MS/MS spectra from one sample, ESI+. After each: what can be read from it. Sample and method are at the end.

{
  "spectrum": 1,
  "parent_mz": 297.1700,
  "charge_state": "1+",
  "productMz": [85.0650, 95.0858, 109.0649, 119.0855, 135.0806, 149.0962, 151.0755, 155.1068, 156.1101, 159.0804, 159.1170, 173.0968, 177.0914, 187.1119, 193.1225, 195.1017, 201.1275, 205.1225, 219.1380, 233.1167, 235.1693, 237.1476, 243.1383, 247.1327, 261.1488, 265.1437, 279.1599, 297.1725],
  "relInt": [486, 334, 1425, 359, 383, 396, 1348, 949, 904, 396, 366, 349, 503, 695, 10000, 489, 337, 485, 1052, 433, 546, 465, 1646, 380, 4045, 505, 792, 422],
  "label": ["C5H9O+", "", "C7H9O+", "", "", "", "C9H11O2+", "C9H15O2+", "", "", "", "", "C11H13O2+", "C13H15O+", "C12H17O2+", "C11H15O3+", "", "C13H17O2+ (C3H8O3 lost)", "C14H19O2+ (C2H6O3 lost)", "C14H17O3+ (C2H8O2 lost)", "C15H23O2+ (CH2O3 lost)", "", "C16H19O2+ (3 H2O lost)", "", "C16H21O3+ (2 H2O lost)", "C15H21O4+ (CH4O lost)", "C16H23O4+ (H2O lost)", "C16H25O5+ (precursor)"]
}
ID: Composition C16H25O5+; not identified further. (p = 1.00). It comes off at 8.1 min.

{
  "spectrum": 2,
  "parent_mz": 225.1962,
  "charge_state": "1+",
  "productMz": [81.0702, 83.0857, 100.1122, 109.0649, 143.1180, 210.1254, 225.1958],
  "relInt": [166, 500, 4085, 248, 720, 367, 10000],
  "label": ["C6H9+", "C6H11+", "C6H14N+", "C7H9O+", "C7H15N2O+ (C6H10 lost)", "", "C13H25N2O+ (precursor)"]
}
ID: Composition C13H25N2O+; not identified further. (p = 1.00). It comes off at 8.4 min.

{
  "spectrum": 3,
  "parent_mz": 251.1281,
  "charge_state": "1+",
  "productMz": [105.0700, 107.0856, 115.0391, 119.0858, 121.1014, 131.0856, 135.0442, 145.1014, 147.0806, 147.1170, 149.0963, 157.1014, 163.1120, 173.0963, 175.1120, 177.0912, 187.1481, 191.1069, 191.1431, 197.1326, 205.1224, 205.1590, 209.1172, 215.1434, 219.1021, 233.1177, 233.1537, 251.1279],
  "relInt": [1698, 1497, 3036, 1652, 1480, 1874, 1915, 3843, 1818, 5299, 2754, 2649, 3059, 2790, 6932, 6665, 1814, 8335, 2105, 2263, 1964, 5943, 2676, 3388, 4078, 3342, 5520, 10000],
  "label": ["C8H9+", "C8H11+", "C5H7O3+", "C9H11+", "C9H13+", "C10H11+", "C8H7O2+", "C11H13+", "C10H11O+", "C11H15+", "C10H13O+", "C12H13+ (C2H6O4 lost)", "C11H15O+ (C3H4O3 lost)", "C12H13O+ (C2H6O3 lost)", "C12H15O+ (C2H4O3 lost)", "C11H13O2+ (C3H6O2 lost)", "", "C12H15O2+ (C2H4O2 lost)", "", "", "C13H17O2+ (CH2O2 lost)", "", "C12H17O3+ (C2H2O lost)", "", "C13H15O3+ (CH4O lost)", "C14H17O3+ (H2O lost)", "", "C14H19O4+ (precursor)"]
}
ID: Composition C14H19O4+; not identified further. (p = 1.00). It comes off at 8.3 min.

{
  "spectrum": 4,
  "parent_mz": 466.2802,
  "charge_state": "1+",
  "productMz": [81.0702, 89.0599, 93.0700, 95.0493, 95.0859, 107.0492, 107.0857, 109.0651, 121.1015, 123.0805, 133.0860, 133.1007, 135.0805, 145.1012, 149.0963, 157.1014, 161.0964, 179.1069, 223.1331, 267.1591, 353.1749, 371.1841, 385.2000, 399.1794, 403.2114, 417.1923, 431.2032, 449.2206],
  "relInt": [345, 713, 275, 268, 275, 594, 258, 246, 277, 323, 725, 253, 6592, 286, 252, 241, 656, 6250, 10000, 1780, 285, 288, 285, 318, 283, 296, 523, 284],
  "label": ["", "", "", "", "", "C7H7O+", "", "", "", "", "", "", "C9H11O+", "", "", "", "C11H13O+", "C11H15O2+", "C13H19O3+", "C15H23O4+", "", "", "", "", "", "", "", ""]
}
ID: C25H40NO7+; most likely C25H36O7 as [M+NH4]+. No structure assigned. (p = 0.96). It comes off at 8.2 min.
Candidates for C25H36O7 [M+NH4]+, with the chance of each: 0.21 CC(C)(c1ccc(OCCOCCO)cc1)c1ccc(OCCOCCOCCO)cc1 (in silico); 0.79 other

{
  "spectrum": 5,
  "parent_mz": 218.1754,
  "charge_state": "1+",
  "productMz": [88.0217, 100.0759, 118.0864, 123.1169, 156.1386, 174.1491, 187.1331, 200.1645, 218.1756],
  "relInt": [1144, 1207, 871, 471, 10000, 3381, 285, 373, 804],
  "label": ["", "C5H10NO+", "C5H12NO2+", "C9H15+ (C2H9NO3 lost)", "C9H18NO+ (C2H6O2 lost)", "C9H20NO2+ (C2H4O lost)", "", "", "C11H24NO3+ (precursor)"]
}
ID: Composition C11H24NO3+; not identified further. (p = 1.00). It comes off at 8.4 min.

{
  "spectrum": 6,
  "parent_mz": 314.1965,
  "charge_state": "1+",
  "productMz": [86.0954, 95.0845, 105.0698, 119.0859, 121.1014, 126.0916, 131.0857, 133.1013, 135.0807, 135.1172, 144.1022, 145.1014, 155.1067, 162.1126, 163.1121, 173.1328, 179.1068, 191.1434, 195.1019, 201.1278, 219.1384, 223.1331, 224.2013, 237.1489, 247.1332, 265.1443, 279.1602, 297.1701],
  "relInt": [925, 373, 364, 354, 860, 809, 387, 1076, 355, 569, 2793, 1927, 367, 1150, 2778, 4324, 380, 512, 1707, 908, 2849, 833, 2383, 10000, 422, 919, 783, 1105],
  "label": ["", "", "", "", "C9H13+", "", "", "C10H13+", "", "C10H15+", "", "C11H13+", "", "C7H16NO3+", "C11H15O+", "C13H17+", "", "C13H19O+", "C11H15O3+", "C14H17O+", "C14H19O2+ (C2H9NO3 lost)", "C13H19O3+ (C3H9NO2 lost)", "C14H26NO+ (C2H2O4 lost)", "C14H21O3+ (C2H7NO2 lost)", "C15H19O3+ (CH9NO2 lost)", "C15H21O4+ (CH7NO lost)", "C16H23O4+ (H2O + NH3 lost)", "C16H25O5+ (NH3 lost)"]
}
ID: Composition C16H28NO5+; not identified further. (p = 1.00). It comes off at 8.3 min.

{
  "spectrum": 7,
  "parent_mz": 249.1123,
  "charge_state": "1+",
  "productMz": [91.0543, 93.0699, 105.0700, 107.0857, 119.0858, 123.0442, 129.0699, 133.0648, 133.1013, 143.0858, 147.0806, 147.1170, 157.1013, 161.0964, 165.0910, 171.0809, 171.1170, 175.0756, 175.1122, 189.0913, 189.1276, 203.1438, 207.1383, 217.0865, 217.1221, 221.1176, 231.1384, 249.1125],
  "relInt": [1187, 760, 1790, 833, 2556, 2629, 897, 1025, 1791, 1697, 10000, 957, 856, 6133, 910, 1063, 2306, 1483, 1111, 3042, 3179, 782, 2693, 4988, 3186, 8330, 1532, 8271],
  "label": ["C7H7+", "C7H9+", "C8H9+", "C8H11+", "C9H11+", "C7H7O2+", "C10H9+", "C9H9O+", "C10H13+", "C11H11+", "C10H11O+", "C11H15+", "C12H13+ (C2H4O4 lost)", "C11H13O+ (C3H4O3 lost)", "C10H13O2+ (C4H4O2 lost)", "C12H11O+ (C2H6O3 lost)", "C13H15+ (CH2O4 lost)", "C11H11O2+ (C3H6O2 lost)", "C12H15O+ (C2H2O3 lost)", "C12H13O2+ (C2H4O2 lost)", "", "", "", "C13H13O3+ (CH4O lost)", "", "C13H17O3+ (CO lost)", "", "C14H17O4+ (precursor)"]
}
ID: Composition C14H17O4+; not identified further. (p = 1.00). It comes off at 8.4 min.

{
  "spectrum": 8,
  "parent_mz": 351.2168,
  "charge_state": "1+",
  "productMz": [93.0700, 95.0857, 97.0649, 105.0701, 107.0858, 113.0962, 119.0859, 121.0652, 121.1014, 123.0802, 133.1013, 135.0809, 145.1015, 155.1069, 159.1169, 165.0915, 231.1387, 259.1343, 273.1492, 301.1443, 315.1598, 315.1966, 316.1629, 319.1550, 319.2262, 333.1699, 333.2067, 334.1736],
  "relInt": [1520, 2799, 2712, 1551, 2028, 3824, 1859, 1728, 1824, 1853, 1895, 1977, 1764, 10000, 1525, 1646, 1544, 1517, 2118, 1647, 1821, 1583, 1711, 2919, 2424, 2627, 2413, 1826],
  "label": ["C7H9+", "C7H11+", "C6H9O+", "C8H9+", "C8H11+", "C7H13O+", "C9H11+", "C8H9O+", "C9H13+", "C8H11O+", "C10H13+", "C9H11O+", "C11H13+", "C9H15O2+", "C12H15+", "C10H13O2+", "C15H19O2+", "", "C17H21O3+ (C3H10O2 lost)", "", "", "C20H27O3+ (2 H2O lost)", "", "", "", "", "C20H29O4+ (H2O lost)", ""]
}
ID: Tentative composition C20H31O5+. This ion alone may not settle the call. (p = 0.50). It comes off at 8.4 min.

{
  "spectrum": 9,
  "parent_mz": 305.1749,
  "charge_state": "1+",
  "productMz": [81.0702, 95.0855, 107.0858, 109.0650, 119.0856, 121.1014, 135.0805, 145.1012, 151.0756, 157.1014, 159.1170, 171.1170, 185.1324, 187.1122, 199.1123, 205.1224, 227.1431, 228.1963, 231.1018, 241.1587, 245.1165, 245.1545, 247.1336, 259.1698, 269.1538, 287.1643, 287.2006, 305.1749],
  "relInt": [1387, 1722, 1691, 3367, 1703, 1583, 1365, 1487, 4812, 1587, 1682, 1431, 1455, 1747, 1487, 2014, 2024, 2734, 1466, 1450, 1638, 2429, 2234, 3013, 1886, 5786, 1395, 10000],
  "label": ["C6H9+", "C7H11+", "C8H11+", "C7H9O+", "C9H11+", "C9H13+", "C9H11O+", "C11H13+", "C9H11O2+", "C12H13+", "C12H15+", "C13H15+", "C14H17+", "C13H15O+", "C14H15O+", "", "C16H19O+ (C2H6O3 lost)", "", "C14H15O3+ (C4H10O lost)", "C17H21O+ (CH2O2 + H2O lost)", "", "C16H21O2+ (C2H4O2 lost)", "C15H19O3+ (C3H6O lost)", "C17H23O2+ (CH2O2 lost)", "C18H21O2+ (2 H2O lost)", "C18H23O3+ (H2O lost)", "", "C18H25O4+ (precursor)"]
}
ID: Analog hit: parthenolide | C=C1C(=O)OC2C1CCC(C)=CCCC1(C)OC21 | [M+H]+ | delta +56.0262 | +C3H4O. Ion C18H25O4+, neutral C18H24O4. Treat the relationship as a lead only. It comes off at 8.4 min.

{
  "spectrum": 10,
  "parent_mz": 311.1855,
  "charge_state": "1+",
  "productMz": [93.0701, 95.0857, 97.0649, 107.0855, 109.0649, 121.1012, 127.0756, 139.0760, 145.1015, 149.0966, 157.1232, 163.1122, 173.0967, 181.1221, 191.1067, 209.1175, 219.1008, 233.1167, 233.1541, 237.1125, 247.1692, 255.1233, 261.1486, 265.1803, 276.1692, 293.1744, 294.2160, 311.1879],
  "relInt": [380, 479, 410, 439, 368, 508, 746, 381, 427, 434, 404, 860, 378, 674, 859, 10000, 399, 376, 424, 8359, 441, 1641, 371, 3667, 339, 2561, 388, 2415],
  "label": ["", "C7H11+", "C6H9O+", "C8H11+", "", "C9H13+", "C7H11O2+", "", "C11H13+", "C10H13O+", "C9H17O2+", "C11H15O+", "", "C11H17O2+", "C12H15O2+", "C12H17O3+", "", "", "C15H21O2+ (C2H6O3 lost)", "C13H17O4+ (C4H10O lost)", "C16H23O2+ (CH2O2 + H2O lost)", "C13H19O5+ (C4H8 lost)", "", "C16H25O3+ (CH2O2 lost)", "", "C17H25O4+ (H2O lost)", "", "C17H27O5+ (precursor)"]
}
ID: Composition C17H27O5+; not identified further. (p = 0.94). It comes off at 8.4 min.

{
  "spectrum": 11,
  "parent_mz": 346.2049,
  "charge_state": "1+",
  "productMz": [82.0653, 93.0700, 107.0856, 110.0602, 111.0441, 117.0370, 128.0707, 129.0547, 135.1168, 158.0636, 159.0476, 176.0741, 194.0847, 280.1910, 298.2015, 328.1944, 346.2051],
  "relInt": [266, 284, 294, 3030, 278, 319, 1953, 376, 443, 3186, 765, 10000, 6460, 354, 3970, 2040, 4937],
  "label": ["", "", "", "C6H8NO+", "", "", "C6H10NO2+", "", "C10H15+", "C7H12NOS+", "C7H11O2S+", "C7H14NO2S+", "C7H16NO3S+", "", "C16H28NO4+ (CH4S lost)", "C17H30NO3S+ (H2O lost)", "C17H32NO4S+ (precursor)"]
}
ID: Tentative composition C17H32NO4S+. (p = 0.87). It comes off at 8.0 min.

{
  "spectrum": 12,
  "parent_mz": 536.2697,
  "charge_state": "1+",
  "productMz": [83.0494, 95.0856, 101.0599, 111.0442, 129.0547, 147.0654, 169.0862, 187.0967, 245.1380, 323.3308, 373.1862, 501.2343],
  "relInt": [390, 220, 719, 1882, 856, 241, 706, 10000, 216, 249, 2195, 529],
  "label": ["", "", "C5H9O2+", "C6H7O2+", "C6H9O3+", "", "C9H13O3+", "C9H15O4+", "", "", "C18H29O8+", "C24H37O11+ (H2O + NH3 lost)"]
}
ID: C24H42NO12+; most likely C24H38O12 as [M+NH4]+. No structure assigned. (p = 0.98). It comes off at 8.1 min.

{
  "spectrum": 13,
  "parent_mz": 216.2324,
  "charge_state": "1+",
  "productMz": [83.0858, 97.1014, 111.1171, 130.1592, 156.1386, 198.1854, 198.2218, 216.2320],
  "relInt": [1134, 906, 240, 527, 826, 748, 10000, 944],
  "label": ["C6H11+", "C7H13+", "", "C8H20N+ (C5H10O lost)", "", "", "C13H28N+ (H2O lost)", "C13H30NO+ (precursor)"]
}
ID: Composition C13H30NO+; not identified further. (p = 1.00). It comes off at 8.0 min.

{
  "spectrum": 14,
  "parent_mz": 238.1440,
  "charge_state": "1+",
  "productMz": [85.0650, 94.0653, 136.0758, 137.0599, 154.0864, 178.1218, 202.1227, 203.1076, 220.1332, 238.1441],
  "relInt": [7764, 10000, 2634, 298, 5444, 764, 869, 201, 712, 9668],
  "label": ["C5H9O+", "C6H8N+", "C8H10NO+", "", "C8H12NO2+ (C5H8O lost)", "", "C13H16NO+ (2 H2O lost)", "", "C13H18NO2+ (H2O lost)", "C13H20NO3+ (precursor)"]
}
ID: Composition C13H20NO3+; not identified further. (p = 0.98). It comes off at 8.0 min.

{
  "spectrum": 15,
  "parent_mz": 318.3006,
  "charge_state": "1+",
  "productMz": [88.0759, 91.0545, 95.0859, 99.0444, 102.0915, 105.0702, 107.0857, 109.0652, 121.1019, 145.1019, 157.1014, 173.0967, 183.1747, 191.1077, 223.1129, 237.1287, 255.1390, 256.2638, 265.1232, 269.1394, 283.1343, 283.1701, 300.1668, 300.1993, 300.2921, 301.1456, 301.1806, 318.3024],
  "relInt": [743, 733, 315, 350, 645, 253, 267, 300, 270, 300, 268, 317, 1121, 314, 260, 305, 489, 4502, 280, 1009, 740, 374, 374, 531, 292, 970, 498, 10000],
  "label": ["C4H10NO+", "C7H7+", "C7H11+", "C5H7O2+", "C5H12NO+", "C8H9+", "C8H11+", "C7H9O+", "C9H13+", "", "", "", "", "", "", "", "", "C16H34NO+ (C2H6O2 lost)", "", "", "", "", "", "", "", "", "", "C18H40NO3+ (precursor)"]
}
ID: Composition C18H40NO3+; not identified further. (p = 0.96). It comes off at 8.2 min.

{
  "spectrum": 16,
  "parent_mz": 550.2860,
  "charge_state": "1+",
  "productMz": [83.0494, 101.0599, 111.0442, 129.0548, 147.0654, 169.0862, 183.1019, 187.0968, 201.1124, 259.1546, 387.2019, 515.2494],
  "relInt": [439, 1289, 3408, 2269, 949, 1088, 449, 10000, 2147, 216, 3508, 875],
  "label": ["C5H7O+", "C5H9O2+", "C6H7O2+", "C6H9O3+", "C6H11O4+", "C9H13O3+", "C10H15O3+", "C9H15O4+", "C10H17O4+", "", "C19H31O8+", "C25H39O11+ (H2O + NH3 lost)"]
}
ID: C25H44NO12+; most likely C25H40O12 as [M+NH4]+. No structure assigned. Class: Carboxylic acids and derivatives. (p = 0.97). It comes off at 8.4 min.

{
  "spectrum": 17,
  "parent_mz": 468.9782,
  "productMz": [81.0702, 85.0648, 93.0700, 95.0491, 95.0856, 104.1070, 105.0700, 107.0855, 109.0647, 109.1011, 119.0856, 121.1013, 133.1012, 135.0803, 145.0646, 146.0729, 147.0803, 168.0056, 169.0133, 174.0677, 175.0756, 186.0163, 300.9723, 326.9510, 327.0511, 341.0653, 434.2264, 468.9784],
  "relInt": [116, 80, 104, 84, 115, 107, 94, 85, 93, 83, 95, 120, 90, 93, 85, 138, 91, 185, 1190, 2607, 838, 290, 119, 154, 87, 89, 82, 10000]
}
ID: No annotation. It comes off at 8.0 min.

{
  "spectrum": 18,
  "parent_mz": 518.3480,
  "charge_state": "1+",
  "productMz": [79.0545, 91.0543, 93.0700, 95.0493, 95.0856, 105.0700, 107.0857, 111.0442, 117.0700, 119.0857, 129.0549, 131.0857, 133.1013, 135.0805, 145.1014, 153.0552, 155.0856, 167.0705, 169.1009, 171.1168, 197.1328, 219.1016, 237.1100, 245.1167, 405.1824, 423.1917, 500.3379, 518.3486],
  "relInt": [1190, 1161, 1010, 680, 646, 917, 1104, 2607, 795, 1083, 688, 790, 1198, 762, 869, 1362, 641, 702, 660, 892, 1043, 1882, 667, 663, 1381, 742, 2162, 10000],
  "label": ["C6H7+", "C7H7+", "C7H9+", "C6H7O+", "C7H11+", "C8H9+", "C8H11+", "C6H7O2+", "C9H9+", "C9H11+", "C6H9O3+", "C10H11+", "C10H13+", "C9H11O+", "C11H13+", "C8H9O3+", "C12H11+", "C9H11O3+", "C13H13+", "C13H15+", "C15H17+", "C13H15O3+", "", "C15H17O3+", "", "", "C30H46NO5+ (H2O lost)", "C30H48NO6+ (precursor)"]
}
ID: Composition C30H48NO6+; not identified further. (p = 0.98). It comes off at 8.1 min.

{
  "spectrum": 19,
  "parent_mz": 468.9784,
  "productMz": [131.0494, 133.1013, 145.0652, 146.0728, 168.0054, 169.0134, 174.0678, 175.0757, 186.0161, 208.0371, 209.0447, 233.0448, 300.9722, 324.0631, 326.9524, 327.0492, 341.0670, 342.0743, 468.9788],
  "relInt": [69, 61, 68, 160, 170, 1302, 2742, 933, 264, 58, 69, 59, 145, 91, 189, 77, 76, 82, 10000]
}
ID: No annotation. It comes off at 8.2 min.

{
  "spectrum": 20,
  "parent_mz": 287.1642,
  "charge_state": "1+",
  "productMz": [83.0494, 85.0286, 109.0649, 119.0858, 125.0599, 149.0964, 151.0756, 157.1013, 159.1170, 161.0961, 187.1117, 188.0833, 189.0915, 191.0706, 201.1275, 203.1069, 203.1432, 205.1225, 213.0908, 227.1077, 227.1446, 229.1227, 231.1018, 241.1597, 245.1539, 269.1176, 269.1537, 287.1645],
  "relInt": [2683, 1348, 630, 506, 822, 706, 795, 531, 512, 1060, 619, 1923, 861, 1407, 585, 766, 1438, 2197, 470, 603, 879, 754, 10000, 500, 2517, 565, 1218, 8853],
  "label": ["C5H7O+", "C4H5O2+", "C7H9O+", "C9H11+", "C7H9O2+", "C10H13O+", "C9H11O2+", "C12H13+", "C12H15+", "C11H13O+", "C13H15O+", "C12H12O2+•", "C12H13O2+ (C6H10O lost)", "C11H11O3+ (C7H12 lost)", "C14H17O+ (C4H6O2 lost)", "C13H15O2+ (C5H8O lost)", "C14H19O+ (C4H4O2 lost)", "C13H17O2+ (C5H6O lost)", "C14H13O2+ (C4H10O lost)", "C15H15O2+ (C3H8O lost)", "", "C15H17O2+ (C3H6O lost)", "C14H15O3+ (C4H8 lost)", "C17H21O+ (CH2O2 lost)", "C16H21O2+ (C2H2O lost)", "", "C18H21O2+ (H2O lost)", "C18H23O3+ (precursor)"]
}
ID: Composition C18H23O3+; not identified further. (p = 0.99). It comes off at 8.2 min.

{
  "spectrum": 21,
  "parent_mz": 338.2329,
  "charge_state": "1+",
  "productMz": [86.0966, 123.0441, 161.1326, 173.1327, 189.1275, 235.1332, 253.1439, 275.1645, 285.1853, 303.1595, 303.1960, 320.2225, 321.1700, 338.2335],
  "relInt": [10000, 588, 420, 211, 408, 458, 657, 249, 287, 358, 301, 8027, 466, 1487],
  "label": ["C5H12N+", "C7H7O2+", "C12H17+", "", "C13H17O+", "C14H19O3+", "C14H21O4+ (C5H11N lost)", "", "", "", "", "C19H30NO3+ (H2O lost)", "", "C19H32NO4+ (precursor)"]
}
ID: C19H32NO4+; most likely C19H31NO4 as [M+H]+. No structure assigned. (p = 0.83). It comes off at 8.3 min.

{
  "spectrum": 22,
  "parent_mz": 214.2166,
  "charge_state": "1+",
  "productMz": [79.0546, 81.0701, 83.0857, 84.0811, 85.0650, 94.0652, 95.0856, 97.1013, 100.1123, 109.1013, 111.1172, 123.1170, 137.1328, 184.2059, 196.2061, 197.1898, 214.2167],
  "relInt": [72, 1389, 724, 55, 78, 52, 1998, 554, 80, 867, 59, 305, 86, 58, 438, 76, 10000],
  "label": ["", "C6H9+", "C6H11+", "", "", "", "C7H11+", "C7H13+", "", "C8H13+", "", "", "C10H17+ (C3H11NO lost)", "", "C13H26N+ (H2O lost)", "", "C13H28NO+ (precursor)"]
}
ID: C13H28NO+; most likely C13H27NO as [M+H]+. No structure assigned. (p = 0.98). It comes off at 8.2 min.
Candidates for C13H27NO [M+H]+, with the chance of each: 0.23 2-aminotridec-4-en-1-ol, CCCCCCCCC=CCC(N)CO; 0.13 13-aminotridecan-2-one, CC(=O)CCCCCCCCCCCN; 0.08 11-(oxiran-2-yl)undecan-1-amine, NCCCCCCCCCCCC1CO1; 0.56 other

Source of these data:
Source given for the study: Ocean Environmental Samples
MS platform: Q Exactive
Sample metadata: method: Q Exactive LC-MS
Project: 220420 PlumesBlooms EnvMetabOrbi
Tags: Ocean
